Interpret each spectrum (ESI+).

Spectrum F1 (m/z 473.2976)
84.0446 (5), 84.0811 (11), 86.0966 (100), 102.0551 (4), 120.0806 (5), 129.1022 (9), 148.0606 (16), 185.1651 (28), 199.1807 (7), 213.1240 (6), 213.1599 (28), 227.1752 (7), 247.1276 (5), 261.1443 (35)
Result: C22H41N4O7+; most likely C22H40N4O7 as [M+H]+. No structure assigned. Estimated probability 0.96. Retention time: 244 s.
Peaks: 84.0446 C4H6NO+; 84.0811 C5H10N+; 86.0966 C5H12N+; 102.0551 C4H8NO2+; 120.0806 C8H10N+; 129.1022 C6H13N2O+; 148.0606 C5H10NO4+; 185.1651 C10H21N2O+; 199.1807 C11H23N2O+; 213.1240 C10H17N2O3+; 213.1599 C11H21N2O2+; 227.1752 C12H23N2O2+; 261.1443 C11H21N2O5+

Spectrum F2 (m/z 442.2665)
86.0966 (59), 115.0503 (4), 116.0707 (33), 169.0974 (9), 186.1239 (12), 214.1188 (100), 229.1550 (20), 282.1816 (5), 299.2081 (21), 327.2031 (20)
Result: C20H36N5O6+; most likely C20H35N5O6 as [M+H]+. No structure assigned. Estimated probability 1.00. Retention time: 245 s.
Peaks: 86.0966 C5H12N+; 115.0503 C4H7N2O2+; 116.0707 C5H10NO2+; 169.0974 C8H13N2O2+; 186.1239 C8H16N3O2+; 214.1188 C9H16N3O3+; 229.1550 C11H21N2O3+; 282.1816 C14H24N3O3+ (loss of C6H12N2O3); 299.2081 C14H27N4O3+ (loss of C6H9NO3); 327.2031 C15H27N4O4+ (loss of C5H9NO2)

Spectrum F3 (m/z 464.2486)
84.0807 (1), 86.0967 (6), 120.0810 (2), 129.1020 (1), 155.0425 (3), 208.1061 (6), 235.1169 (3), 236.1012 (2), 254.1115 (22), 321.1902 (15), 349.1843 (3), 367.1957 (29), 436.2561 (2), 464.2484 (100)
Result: C20H35N5NaO6+; most likely C20H35N5O6 as [M+Na]+. No structure assigned. Estimated probability 0.99. Retention time: 246 s.
Peaks: 84.0807 C5H10N+; 86.0967 C5H12N+; 120.0810 C8H10N+; 129.1020 C6H13N2O+; 155.0425 C4H8N2NaO3+; 208.1061 C8H15N3NaO2+; 236.1012 C9H15N3NaO3+; 254.1115 C9H17N3NaO4+; 321.1902 C14H26N4NaO3+ (loss of C6H9NO3); 349.1843 C15H26N4NaO4+ (loss of C5H9NO2); 367.1957 C15H28N4NaO5+ (loss of C5H7NO); 464.2484 C20H35N5NaO6+ (precursor)

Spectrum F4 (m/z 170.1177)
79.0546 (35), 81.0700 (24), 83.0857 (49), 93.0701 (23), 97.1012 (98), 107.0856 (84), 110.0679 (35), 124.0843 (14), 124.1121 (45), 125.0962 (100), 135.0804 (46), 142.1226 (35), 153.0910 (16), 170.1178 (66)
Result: Composition C9H16NO2+; not identified further. Estimated probability 1.00. Retention time: 247 s.
Peaks: 79.0546 C6H7+ (loss of C3H9NO2); 81.0700 C6H9+ (loss of C3H7NO2); 83.0857 C6H11+ (loss of C3H5NO2); 93.0701 C7H9+ (loss of C2H7NO2); 97.1012 C7H13+ (loss of C2H3NO2); 107.0856 C8H11+ (loss of CH5NO2); 124.1121 C8H14N+ (loss of CH2O2); 125.0962 C8H13O+ (loss of CH3NO); 135.0804 C9H11O+ (loss of H2O + NH3); 142.1226 C8H16NO+ (loss of CO); 153.0910 C9H13O2+ (loss of NH3); 170.1178 C9H16NO2+ (precursor)

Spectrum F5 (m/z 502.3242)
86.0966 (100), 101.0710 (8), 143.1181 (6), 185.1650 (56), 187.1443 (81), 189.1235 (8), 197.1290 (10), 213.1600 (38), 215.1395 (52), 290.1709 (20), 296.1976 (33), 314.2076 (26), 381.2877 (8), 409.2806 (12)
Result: C23H44N5O7+; most likely C23H43N5O7 as [M+H]+. No structure assigned. Estimated probability 0.99. Retention time: 247 s.
Peaks: 86.0966 C5H12N+; 101.0710 C4H9N2O+; 143.1181 C7H15N2O+; 185.1650 C10H21N2O+; 187.1443 C9H19N2O2+; 189.1235 C8H17N2O3+; 197.1290 C10H17N2O2+; 213.1600 C11H21N2O2+; 215.1395 C10H19N2O3+; 290.1709 C12H24N3O5+; 296.1976 C15H26N3O3+; 314.2076 C15H28N3O4+ (loss of C8H16N2O3); 409.2806 C21H37N4O4+ (loss of C2H7NO3)

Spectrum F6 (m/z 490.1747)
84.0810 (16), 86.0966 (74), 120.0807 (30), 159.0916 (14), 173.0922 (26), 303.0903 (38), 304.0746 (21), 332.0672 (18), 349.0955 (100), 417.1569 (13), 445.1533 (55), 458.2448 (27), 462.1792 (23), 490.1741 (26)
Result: C24H29ClN3O6+; most likely C24H28ClN3O6 as [M+H]+. No structure assigned. Class: Carboxylic acids and derivatives. Estimated probability 0.94. Retention time: 248 s.
Peaks: 84.0810 C5H10N+; 86.0966 C5H12N+; 120.0807 C8H10N+; 159.0916 C10H11N2+; 173.0922 C7H13N2O3+; 303.0903 C16H16ClN2O2+ (loss of C8H13NO4); 304.0746 C16H15ClNO3+ (loss of C8H14N2O3); 349.0955 C17H18ClN2O4+ (loss of C7H11NO2); 417.1569 C22H26ClN2O4+ (loss of C2H3NO2); 445.1533 C23H26ClN2O5+ (loss of CH3NO); 462.1792 C23H29ClN3O5+ (loss of CO); 490.1741 C24H29ClN3O6+ (precursor)

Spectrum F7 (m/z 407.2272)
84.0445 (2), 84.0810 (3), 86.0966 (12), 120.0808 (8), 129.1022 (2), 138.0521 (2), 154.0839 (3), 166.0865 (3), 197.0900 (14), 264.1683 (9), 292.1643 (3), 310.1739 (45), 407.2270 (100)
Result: C18H32N4NaO5+; most likely C18H32N4O5 as [M+Na]+. No structure assigned. Estimated probability 0.99. Retention time: 248 s.
Peaks: 84.0445 C4H6NO+; 84.0810 C5H10N+; 86.0966 C5H12N+; 120.0808 C8H10N+; 129.1022 C6H13N2O+; 138.0521 C5H9NNaO2+; 154.0839 C6H13NNaO2+; 166.0865 C9H12NO2+; 197.0900 C7H14N2NaO3+; 264.1683 C12H23N3NaO2+ (loss of C6H9NO3); 292.1643 C13H23N3NaO3+ (loss of C5H9NO2); 310.1739 C13H25N3NaO4+ (loss of C5H7NO); 407.2270 C18H32N4NaO5+ (precursor)

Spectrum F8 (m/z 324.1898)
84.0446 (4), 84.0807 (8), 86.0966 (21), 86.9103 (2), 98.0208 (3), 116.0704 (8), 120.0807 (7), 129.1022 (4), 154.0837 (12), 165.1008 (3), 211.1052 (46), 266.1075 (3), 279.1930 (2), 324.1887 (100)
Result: C14H27N3NaO4+; most likely C14H27N3O4 as [M+Na]+. No structure assigned. Estimated probability 0.94. Retention time: 248 s.
Peaks: 84.0446 C4H6NO+; 84.0807 C5H10N+; 86.0966 C5H12N+; 98.0208 C2H5NNaO2+; 116.0704 C5H10NO2+; 120.0807 C8H10N+; 129.1022 C6H13N2O+ (loss of C8H14NNaO3); 154.0837 C6H13NNaO2+ (loss of C8H14N2O2); 165.1008 C7H14N2NaO+ (loss of C7H13NO3); 211.1052 C8H16N2NaO3+ (loss of C6H11NO); 324.1887 C14H27N3NaO4+ (precursor)

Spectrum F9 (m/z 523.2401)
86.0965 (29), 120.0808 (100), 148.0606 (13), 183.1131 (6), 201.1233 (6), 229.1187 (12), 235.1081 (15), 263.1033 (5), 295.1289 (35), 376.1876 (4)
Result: C24H35N4O9+; most likely C24H34N4O9 as [M+H]+. No structure assigned. Class: Polypeptides. Estimated probability 1.00. Retention time: 249 s.
Peaks: 86.0965 C5H12N+; 120.0808 C8H10N+; 148.0606 C5H10NO4+; 183.1131 C9H15N2O2+; 201.1233 C9H17N2O3+; 229.1187 C10H17N2O4+; 235.1081 C12H15N2O3+; 263.1033 C13H15N2O4+; 295.1289 C14H19N2O5+; 376.1876 C19H26N3O5+ (loss of C5H9NO4)
Candidates for C24H34N4O9 [M+H]+, with the chance of each: 0.15 CC(C)CC(N)C(=O)NC(CC(=O)O)C(=O)NC(Cc1ccccc1)C(=O)NC(CCC(=O)O)C(=O)O (in silico); 0.03 CCC(C)C(N)C(=O)NC(CC(=O)O)C(=O)NC(Cc1ccccc1)C(=O)NC(CCC(=O)O)C(=O)O (in silico); 0.82 something else

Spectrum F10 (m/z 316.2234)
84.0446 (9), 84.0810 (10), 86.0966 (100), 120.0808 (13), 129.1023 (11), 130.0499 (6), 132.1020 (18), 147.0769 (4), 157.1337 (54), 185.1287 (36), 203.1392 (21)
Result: C15H30N3O4+; most likely C15H29N3O4 as [M+H]+. No structure assigned. Estimated probability 0.97. Retention time: 250 s.
Peaks: 84.0446 C4H6NO+; 84.0810 C5H10N+; 86.0966 C5H12N+; 120.0808 C8H10N+ (loss of C7H20N2O4); 129.1023 C6H13N2O+ (loss of C9H17NO3); 130.0499 C5H8NO3+ (loss of C10H22N2O); 132.1020 C6H14NO2+ (loss of C9H16N2O2); 147.0769 C5H11N2O3+ (loss of C10H19NO); 157.1337 C8H17N2O+ (loss of C7H13NO3); 185.1287 C9H17N2O2+ (loss of C6H13NO2); 203.1392 C9H19N2O3+ (loss of C6H11NO)
Candidates for C15H29N3O4 [M+H]+, with the chance of each: 0.13 Leu-Ala-Leu, CC(C)CC(N)C(=O)NC(C)C(=O)NC(CC(C)C)C(=O)O; 0.87 something else

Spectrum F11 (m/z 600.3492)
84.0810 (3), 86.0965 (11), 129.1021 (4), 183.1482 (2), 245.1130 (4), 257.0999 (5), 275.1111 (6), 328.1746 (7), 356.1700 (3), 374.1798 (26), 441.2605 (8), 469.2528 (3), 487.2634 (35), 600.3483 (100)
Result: C28H47N7NaO6+; most likely C28H47N7O6 as [M+Na]+. No structure assigned. Class: Polypeptides. Estimated probability 0.96. Retention time: 251 s.
Peaks: 84.0810 C5H10N+; 86.0965 C5H12N+; 129.1021 C6H13N2O+; 328.1746 C15H23N5NaO2+; 356.1700 C16H23N5NaO3+; 469.2528 C22H34N6NaO4+ (loss of C6H13NO2); 487.2634 C22H36N6NaO5+ (loss of C6H11NO); 600.3483 C28H47N7NaO6+ (precursor)

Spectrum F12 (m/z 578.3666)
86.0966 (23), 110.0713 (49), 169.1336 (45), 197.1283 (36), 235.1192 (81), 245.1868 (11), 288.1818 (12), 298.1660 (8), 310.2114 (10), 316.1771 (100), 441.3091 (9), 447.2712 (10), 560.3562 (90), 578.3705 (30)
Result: C28H48N7O6+; most likely C28H47N7O6 as [M+H]+. No structure assigned. Estimated probability 0.98. Retention time: 251 s.
Peaks: 86.0966 C5H12N+; 110.0713 C5H8N3+; 169.1336 C9H17N2O+; 197.1283 C10H17N2O2+; 235.1192 C11H15N4O2+; 245.1868 C12H25N2O3+; 316.1771 C16H22N5O2+; 447.2712 C22H35N6O4+ (loss of C6H13NO2); 560.3562 C28H46N7O5+ (loss of H2O); 578.3705 C28H48N7O6+ (precursor)

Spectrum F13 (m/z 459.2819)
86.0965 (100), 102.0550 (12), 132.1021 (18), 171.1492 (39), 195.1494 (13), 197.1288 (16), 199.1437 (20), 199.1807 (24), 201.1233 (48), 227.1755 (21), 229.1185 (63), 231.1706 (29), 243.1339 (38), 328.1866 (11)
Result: C21H39N4O7+; most likely C21H38N4O7 as [M+H]+. No structure assigned. Estimated probability 0.97. Retention time: 252 s.
Peaks: 86.0965 C5H12N+; 102.0550 C4H8NO2+; 132.1021 C6H14NO2+; 171.1492 C9H19N2O+; 195.1494 C11H19N2O+; 197.1288 C10H17N2O2+; 199.1437 C10H19N2O2+; 199.1807 C11H23N2O+; 201.1233 C9H17N2O3+; 227.1755 C12H23N2O2+; 229.1185 C10H17N2O4+; 231.1706 C11H23N2O3+; 243.1339 C11H19N2O4+; 328.1866 C15H26N3O5+ (loss of C6H13NO2)

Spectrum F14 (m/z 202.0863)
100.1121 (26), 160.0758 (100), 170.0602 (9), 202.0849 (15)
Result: Composition C12H12NO2+; not identified further. Class: Indoles and derivatives. Estimated probability 1.00. Retention time: 254 s.
Peaks: 160.0758 C10H10NO+ (loss of C2H2O); 170.0602 C11H8NO+ (loss of CH4O); 202.0849 C12H12NO2+ (precursor)

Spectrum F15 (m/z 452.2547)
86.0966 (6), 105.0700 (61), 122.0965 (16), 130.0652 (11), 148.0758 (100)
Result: Best ion formula, uncertain: C26H34N3O4+. Estimated probability 0.79. Retention time: 255 s.
Peaks: 86.0966 C5H12N+; 105.0700 C8H9+; 122.0965 C8H12N+; 130.0652 C9H8N+; 148.0758 C9H10NO+

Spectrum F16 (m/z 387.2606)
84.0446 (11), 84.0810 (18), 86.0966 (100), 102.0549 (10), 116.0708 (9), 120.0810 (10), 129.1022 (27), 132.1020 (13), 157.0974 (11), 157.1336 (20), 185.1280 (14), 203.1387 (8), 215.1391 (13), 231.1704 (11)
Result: C18H35N4O5+; most likely C18H34N4O5 as [M+H]+. No structure assigned. Estimated probability 0.90. Retention time: 256 s.
Peaks: 84.0446 C4H6NO+; 84.0810 C5H10N+; 86.0966 C5H12N+; 102.0549 C4H8NO2+; 116.0708 C5H10NO2+; 120.0810 C8H10N+; 129.1022 C6H13N2O+; 132.1020 C6H14NO2+; 157.0974 C7H13N2O2+; 157.1336 C8H17N2O+; 185.1280 C9H17N2O2+; 203.1387 C9H19N2O3+ (loss of C9H16N2O2); 215.1391 C10H19N2O3+ (loss of C8H16N2O2); 231.1704 C11H23N2O3+ (loss of C7H12N2O2)

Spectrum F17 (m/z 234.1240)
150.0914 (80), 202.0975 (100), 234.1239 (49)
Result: C12H16N3O2+; most likely C12H15N3O2 as [M+H]+. No structure assigned. Estimated probability 0.99. Retention time: 257 s.
Peaks: 150.0914 C9H12NO+ (loss of C3H4N2O); 202.0975 C11H12N3O+ (loss of CH4O); 234.1239 C12H16N3O2+ (precursor)
Candidates for C12H15N3O2 [M+H]+, with the chance of each: 0.16 5-(methoxymethyl)-2-methylimino-5-phenylimidazolidin-4-one, CN=C1NC(=O)C(COC)(c2ccccc2)N1; 0.05 5-[4-(methoxymethyl)phenyl]-2-methyliminoimidazolidin-4-one, CN=C1NC(=O)C(c2ccc(COC)cc2)N1; 0.03 COC1(Cc2ccccc2)N=C(N)N(C)C1=O (in silico); 0.76 something else

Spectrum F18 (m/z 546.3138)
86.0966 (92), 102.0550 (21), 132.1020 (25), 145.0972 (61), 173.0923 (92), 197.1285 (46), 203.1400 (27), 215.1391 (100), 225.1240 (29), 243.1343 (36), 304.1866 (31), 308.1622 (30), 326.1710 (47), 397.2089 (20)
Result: C24H44N5O9+; most likely C24H43N5O9 as [M+H]+. No structure assigned. Estimated probability 0.98. Retention time: 257 s.
Peaks: 86.0966 C5H12N+; 102.0550 C4H8NO2+; 132.1020 C6H14NO2+; 145.0972 C6H13N2O2+; 173.0923 C7H13N2O3+; 197.1285 C10H17N2O2+; 203.1400 C9H19N2O3+; 215.1391 C10H19N2O3+; 225.1240 C11H17N2O3+; 243.1343 C11H19N2O4+; 304.1866 C13H26N3O5+; 308.1622 C17H24O5+•; 326.1710 C15H24N3O5+; 397.2089 C18H29N4O6+ (loss of C6H15NO3)

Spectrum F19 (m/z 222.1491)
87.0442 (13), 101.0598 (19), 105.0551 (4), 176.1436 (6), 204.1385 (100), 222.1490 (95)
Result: Composition C13H20NO2+; not identified further. Estimated probability 1.00. Retention time: 257 s.
Peaks: 87.0442 C4H7O2+ (loss of C9H13N); 101.0598 C5H9O2+ (loss of C8H11N); 176.1436 C12H18N+ (loss of CH2O2); 204.1385 C13H18NO+ (loss of H2O); 222.1490 C13H20NO2+ (precursor)

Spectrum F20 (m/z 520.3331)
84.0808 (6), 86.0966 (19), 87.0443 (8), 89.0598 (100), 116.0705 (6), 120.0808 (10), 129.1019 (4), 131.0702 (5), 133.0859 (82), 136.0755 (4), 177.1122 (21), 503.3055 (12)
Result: Composition C22H50NO12+; not identified further. Estimated probability 0.98. Retention time: 258 s.
Peaks: 87.0443 C4H7O2+; 89.0598 C4H9O2+; 131.0702 C6H11O3+; 133.0859 C6H13O3+; 177.1122 C8H17O4+; 503.3055 C22H47O12+ (loss of NH3)

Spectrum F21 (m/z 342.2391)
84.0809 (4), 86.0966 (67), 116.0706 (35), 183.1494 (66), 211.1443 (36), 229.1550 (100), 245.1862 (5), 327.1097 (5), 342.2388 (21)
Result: diprotin A, CCC(C)C(N)C(=O)N1CCCC1C(=O)NC(C(=O)O)C(C)CC or a close isomer (C17H31N3O4, [M+H]+). Class: Carboxylic acids and derivatives. Estimated probability 0.96. Retention time: 259 s.
Peaks: 84.0809 C5H10N+; 86.0966 C5H12N+; 116.0706 C5H10NO2+; 183.1494 C10H19N2O+ (loss of C7H13NO3); 211.1443 C11H19N2O2+ (loss of C6H13NO2); 229.1550 C11H21N2O3+ (loss of C6H11NO); 245.1862 C12H25N2O3+ (loss of C5H7NO); 342.2388 C17H32N3O4+ (precursor)
Candidates for C17H31N3O4 [M+H]+, with the chance of each: 0.19 diprotin A, CCC(C)C(N)C(=O)N1CCCC1C(=O)NC(C(=O)O)C(C)CC; 0.07 Leu-Pro-Ile, CCC(C)C(NC(=O)C1CCCN1C(=O)C(N)CC(C)C)C(=O)O; 0.06 Ile-Pro-Leu, CCC(C)C(N)C(=O)N1CCCC1C(=O)NC(CC(C)C)C(=O)O; 0.05 Leu-Pro-Leu, CC(C)CC(N)C(=O)N1CCCC1C(=O)NC(CC(C)C)C(=O)O; 0.63 something else

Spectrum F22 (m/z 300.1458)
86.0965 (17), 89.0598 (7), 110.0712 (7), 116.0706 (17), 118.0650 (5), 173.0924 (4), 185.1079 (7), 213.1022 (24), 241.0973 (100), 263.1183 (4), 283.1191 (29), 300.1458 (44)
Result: C15H18N5O2+; most likely C15H17N5O2 as [M+H]+. No structure assigned. Estimated probability 0.74. Retention time: 260 s.
Peaks: 86.0965 C5H12N+; 110.0712 C5H8N3+ (loss of C10H10N2O2); 116.0706 C5H10NO2+ (loss of C10H8N4); 118.0650 C8H8N+ (loss of C7H10N4O2); 185.1079 C12H13N2+ (loss of C3H5N3O2); 213.1022 C13H13N2O+ (loss of C2H5N3O); 241.0973 C14H13N2O2+ (loss of CH5N3); 283.1191 C15H15N4O2+ (loss of NH3); 300.1458 C15H18N5O2+ (precursor)
Candidates for C15H17N5O2 [M+H]+, with the chance of each: 0.11 N=C(N)NCCC=c1[nH]c(=O)c(=Cc2ccccc2)[nH]c1=O (in silico); 0.05 NC(N)=NCCC=C1NC(=O)N(C=Cc2ccccc2)C1=O; 0.84 something else

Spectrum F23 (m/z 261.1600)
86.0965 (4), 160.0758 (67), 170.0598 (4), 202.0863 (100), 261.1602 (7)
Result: Composition C15H21N2O2+; not identified further. Estimated probability 1.00. Retention time: 260 s.
Peaks: 86.0965 C5H12N+ (loss of C10H9NO2); 160.0758 C10H10NO+ (loss of C5H11NO); 202.0863 C12H12NO2+ (loss of C3H9N); 261.1602 C15H21N2O2+ (precursor)

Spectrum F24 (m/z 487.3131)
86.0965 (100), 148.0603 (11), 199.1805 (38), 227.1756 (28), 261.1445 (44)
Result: C23H43N4O7+; most likely C23H42N4O7 as [M+H]+. No structure assigned. Estimated probability 0.99. Retention time: 261 s.
Peaks: 86.0965 C5H12N+; 148.0603 C5H10NO4+; 199.1805 C11H23N2O+; 227.1756 C12H23N2O2+; 261.1445 C11H21N2O5+

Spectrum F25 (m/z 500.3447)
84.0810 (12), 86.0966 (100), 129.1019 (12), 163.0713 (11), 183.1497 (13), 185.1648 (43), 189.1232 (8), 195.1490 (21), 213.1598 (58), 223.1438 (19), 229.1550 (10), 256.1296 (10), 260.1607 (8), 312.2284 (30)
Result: C24H46N5O6+; most likely C24H45N5O6 as [M+H]+. No structure assigned. Estimated probability 0.98. Retention time: 265 s.
Peaks: 84.0810 C5H10N+; 86.0966 C5H12N+; 129.1019 C6H13N2O+; 163.0713 C5H11N2O4+; 183.1497 C10H19N2O+; 185.1648 C10H21N2O+; 189.1232 C8H17N2O3+; 195.1490 C11H19N2O+; 213.1598 C11H21N2O2+; 223.1438 C12H19N2O2+; 229.1550 C11H21N2O3+; 256.1296 C11H18N3O4+; 260.1607 C11H22N3O4+; 312.2284 C16H30N3O3+ (loss of C8H16N2O3)

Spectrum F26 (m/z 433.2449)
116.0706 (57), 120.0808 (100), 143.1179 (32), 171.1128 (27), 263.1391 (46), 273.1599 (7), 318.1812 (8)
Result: C22H33N4O5+; most likely C22H32N4O5 as [M+H]+. No structure assigned. Estimated probability 1.00. Retention time: 265 s.
Peaks: 116.0706 C5H10NO2+; 120.0808 C8H10N+; 143.1179 C7H15N2O+; 171.1128 C8H15N2O2+; 263.1391 C14H19N2O3+ (loss of C8H14N2O2); 273.1599 C16H21N2O2+ (loss of C6H12N2O3); 318.1812 C17H24N3O3+ (loss of C5H9NO2)
Candidates for C22H32N4O5 [M+H]+, with the chance of each: 0.09 CC(C)CC(NC(=O)CN)C(=O)NC(Cc1ccccc1)C(=O)N1CCCC1C(=O)O (in silico); 0.05 CCC(C)C(NC(=O)CN)C(=O)NC(Cc1ccccc1)C(=O)N1CCCC1C(=O)O (in silico); 0.86 something else

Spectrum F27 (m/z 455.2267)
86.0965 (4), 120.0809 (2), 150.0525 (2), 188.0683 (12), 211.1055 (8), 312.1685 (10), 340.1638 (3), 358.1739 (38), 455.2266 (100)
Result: C22H32N4NaO5+; most likely C22H32N4O5 as [M+Na]+. No structure assigned. Estimated probability 0.96. Retention time: 265 s.
Peaks: 86.0965 C5H12N+; 120.0809 C8H10N+; 150.0525 C6H9NNaO2+; 188.0683 C9H11NNaO2+; 211.1055 C8H16N2NaO3+; 312.1685 C16H23N3NaO2+ (loss of C6H9NO3); 340.1638 C17H23N3NaO3+ (loss of C5H9NO2); 358.1739 C17H25N3NaO4+ (loss of C5H7NO); 455.2266 C22H32N4NaO5+ (precursor)

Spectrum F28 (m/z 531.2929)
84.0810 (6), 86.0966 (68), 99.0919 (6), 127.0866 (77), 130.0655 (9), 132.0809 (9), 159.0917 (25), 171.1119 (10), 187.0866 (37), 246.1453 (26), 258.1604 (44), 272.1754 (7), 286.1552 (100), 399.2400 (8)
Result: C26H39N6O6+; most likely C26H38N6O6 as [M+H]+. No structure assigned. Class: Polypeptides. Estimated probability 1.00. Retention time: 269 s.
Peaks: 84.0810 C5H10N+; 86.0966 C5H12N+; 99.0919 C5H11N2+; 127.0866 C6H11N2O+; 130.0655 C9H8N+; 132.0809 C9H10N+; 159.0917 C10H11N2+; 187.0866 C11H11N2O+; 246.1453 C10H20N3O4+; 258.1604 C15H20N3O+; 272.1754 C16H22N3O+; 286.1552 C16H20N3O2+; 399.2400 C22H31N4O3+ (loss of C4H8N2O3)

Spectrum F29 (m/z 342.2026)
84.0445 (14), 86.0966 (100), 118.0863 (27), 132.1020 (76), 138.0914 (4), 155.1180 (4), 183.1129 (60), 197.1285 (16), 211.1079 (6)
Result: C16H28N3O5+; most likely C16H27N3O5 as [M+H]+. No structure assigned. Estimated probability 0.82. Retention time: 274 s.
Peaks: 84.0445 C4H6NO+; 86.0966 C5H12N+; 118.0863 C5H12NO2+; 132.1020 C6H14NO2+; 138.0914 C8H12NO+; 155.1180 C8H15N2O+ (loss of C8H13NO4); 183.1129 C9H15N2O2+ (loss of C7H13NO3); 197.1285 C10H17N2O2+ (loss of C6H11NO3); 211.1079 C10H15N2O3+ (loss of C6H13NO2)
Candidates for C16H27N3O5 [M+H]+, with the chance of each: 0.09 CC(C)CC(NC(=O)C(NC(=O)C1CCC(=O)N1)C(C)C)C(=O)O (in silico); 0.04 CCC(C)C(NC(=O)C(NC(=O)C1CCC(=O)N1)C(C)C)C(=O)O (in silico); 0.87 something else

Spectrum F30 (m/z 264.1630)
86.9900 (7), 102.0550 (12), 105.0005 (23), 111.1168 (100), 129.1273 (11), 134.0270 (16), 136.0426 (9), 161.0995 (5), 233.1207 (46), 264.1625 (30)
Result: C12H26NO3S+; most likely C12H25NO3S as [M+H]+. No structure assigned. Class: Carboxylic acids and derivatives. Estimated probability 0.87. Retention time: 275 s.
Peaks: 86.9900 C3H3OS+ (loss of C9H23NO2); 102.0550 C4H8NO2+ (loss of C8H18OS); 105.0005 C3H5O2S+ (loss of C9H21NO); 111.1168 C8H15+ (loss of C4H11NO3S); 129.1273 C8H17O+ (loss of C4H9NO2S); 134.0270 C4H8NO2S+ (loss of C8H18O); 136.0426 C4H10NO2S+ (loss of C8H16O); 161.0995 C8H17OS+ (loss of C4H9NO2); 233.1207 C11H21O3S+ (loss of CH5N); 264.1625 C12H26NO3S+ (precursor)

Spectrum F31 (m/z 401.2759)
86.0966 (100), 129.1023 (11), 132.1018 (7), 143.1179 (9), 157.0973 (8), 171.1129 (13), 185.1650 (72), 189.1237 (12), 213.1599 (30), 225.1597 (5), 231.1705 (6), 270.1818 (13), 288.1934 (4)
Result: C19H37N4O5+; most likely C19H36N4O5 as [M+H]+. No structure assigned. Class: Polypeptides. Estimated probability 0.98. Retention time: 276 s.
Peaks: 86.0966 C5H12N+; 129.1023 C6H13N2O+; 132.1018 C6H14NO2+; 143.1179 C7H15N2O+; 157.0973 C7H13N2O2+; 171.1129 C8H15N2O2+; 185.1650 C10H21N2O+; 189.1237 C8H17N2O3+; 213.1599 C11H21N2O2+ (loss of C8H16N2O3); 225.1597 C12H21N2O2+ (loss of C7H16N2O3); 231.1705 C11H23N2O3+ (loss of C8H14N2O2); 270.1818 C13H24N3O3+ (loss of C6H13NO2)

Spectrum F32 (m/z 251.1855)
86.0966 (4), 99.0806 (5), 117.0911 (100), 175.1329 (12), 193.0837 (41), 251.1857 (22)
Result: C12H27O5+; most likely C12H26O5 as [M+H]+. No structure assigned. Class: Organooxygen compounds. Estimated probability 0.99. Retention time: 276 s.
Peaks: 99.0806 C6H11O+ (loss of C6H16O4); 117.0911 C6H13O2+ (loss of C6H14O3); 175.1329 C9H19O3+ (loss of C3H8O2); 251.1857 C12H27O5+ (precursor)
Candidates for C12H26O5 [M+H]+, with the chance of each: 0.45 Tetrapropylene glycol, CC(O)COC(C)COC(C)COC(C)CO; 0.08 CC(O)COC(C)COCC(C)OCC(C)O; 0.07 CC(O)COCC(C)OC(C)COCC(C)O; 0.05 1-[2-[2-(2-hydroxypropoxy)propoxy]propoxy]propan-2-ol, CC(O)COCC(C)OCC(C)OCC(C)O; 0.03 CC(CO)OC(C)COCC(C)OC(C)CO (in silico); 0.32 something else

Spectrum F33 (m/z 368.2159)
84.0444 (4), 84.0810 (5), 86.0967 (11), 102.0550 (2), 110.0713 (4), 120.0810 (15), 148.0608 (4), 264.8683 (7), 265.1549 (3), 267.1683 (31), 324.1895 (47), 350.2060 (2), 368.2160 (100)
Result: C16H31N3NaO5+; most likely C16H31N3O5 as [M+Na]+. No structure assigned. Estimated probability 0.95. Retention time: 276 s.
Peaks: 84.0444 C4H6NO+; 84.0810 C5H10N+; 86.0967 C5H12N+; 102.0550 C4H8NO2+; 110.0713 C5H8N3+; 120.0810 C8H10N+; 148.0608 C5H10NO4+; 265.1549 C14H21N2O3+ (loss of C2H10NNaO2); 267.1683 C12H24N2NaO3+ (loss of C4H7NO2); 324.1895 C14H27N3NaO4+ (loss of C2H4O); 350.2060 C16H29N3NaO4+ (loss of H2O); 368.2160 C16H31N3NaO5+ (precursor)

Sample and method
Source given for the study: Coral
Instrument: Q Exactive
Title: Coral Organelles
Keywords: Coral, non-targted metabolomics
Repository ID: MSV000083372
